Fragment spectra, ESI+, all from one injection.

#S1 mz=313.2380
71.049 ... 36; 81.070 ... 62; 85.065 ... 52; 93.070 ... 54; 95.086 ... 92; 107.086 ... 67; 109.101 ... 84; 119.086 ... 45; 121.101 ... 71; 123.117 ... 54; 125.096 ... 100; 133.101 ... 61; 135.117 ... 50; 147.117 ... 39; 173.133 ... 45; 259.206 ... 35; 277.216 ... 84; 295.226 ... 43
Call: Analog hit: FA 18:2;O3 | [M+H-H2O]+ | delta +2.0157 | +H2. 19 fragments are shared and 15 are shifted. Ion formula C18H33O4+. The link is tentative. It comes off at 295 s.
Annotated peaks: 81.070 C6H9+; 85.065 C5H9O+; 93.070 C7H9+; 95.086 C7H11+; 107.086 C8H11+; 109.101 C8H13+; 119.086 C9H11+; 121.101 C9H13+; 123.117 C9H15+; 125.096 C8H13O+; 133.101 C10H13+; 135.117 C10H15+; 147.117 C11H15+; 259.206 C18H27O+ (3 H2O lost); 277.216 C18H29O2+ (2 H2O lost)

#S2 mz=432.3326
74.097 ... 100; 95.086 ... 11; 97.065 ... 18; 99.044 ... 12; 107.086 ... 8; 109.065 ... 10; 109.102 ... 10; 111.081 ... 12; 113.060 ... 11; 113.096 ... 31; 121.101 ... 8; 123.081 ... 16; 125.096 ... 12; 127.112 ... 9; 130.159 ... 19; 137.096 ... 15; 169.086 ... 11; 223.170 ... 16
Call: The ion is C23H46NO6+. It comes off at 300 s.
Annotated peaks: 95.086 C7H11+; 97.065 C6H9O+; 99.044 C5H7O2+; 107.086 C8H11+; 109.065 C7H9O+; 109.102 C8H13+; 111.081 C7H11O+; 113.060 C6H9O2+; 113.096 C7H13O+; 121.101 C9H13+; 123.081 C8H11O+; 125.096 C8H13O+; 127.112 C8H15O+; 137.096 C9H13O+; 169.086 C9H13O3+; 223.170 C14H23O2+

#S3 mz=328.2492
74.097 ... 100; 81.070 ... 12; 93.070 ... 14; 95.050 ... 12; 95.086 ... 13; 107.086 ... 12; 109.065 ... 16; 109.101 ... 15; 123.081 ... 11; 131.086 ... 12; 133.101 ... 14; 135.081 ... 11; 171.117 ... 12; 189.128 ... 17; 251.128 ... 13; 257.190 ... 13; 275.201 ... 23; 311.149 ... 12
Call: The ion is C18H34NO4+. It comes off at 301 s.
Annotated peaks: 81.070 C6H9+; 93.070 C7H9+; 95.050 C6H7O+; 95.086 C7H11+; 107.086 C8H11+; 109.065 C7H9O+; 109.101 C8H13+; 123.081 C8H11O+; 131.086 C10H11+; 133.101 C10H13+; 135.081 C9H11O+; 171.117 C13H15+; 257.190 C18H25O+ (H9NO3 lost); 275.201 C18H27O2+ (2 H2O + NH3 lost)

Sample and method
Species named by the depositors: Cyanobacteria
Instrument: Q Exactive
Preparation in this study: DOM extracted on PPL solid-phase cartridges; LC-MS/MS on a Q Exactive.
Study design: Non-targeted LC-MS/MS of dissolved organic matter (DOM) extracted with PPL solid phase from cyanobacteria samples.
Extract: PPL solid phase extraction
Material: dissolved organic matter PPL extract
Title: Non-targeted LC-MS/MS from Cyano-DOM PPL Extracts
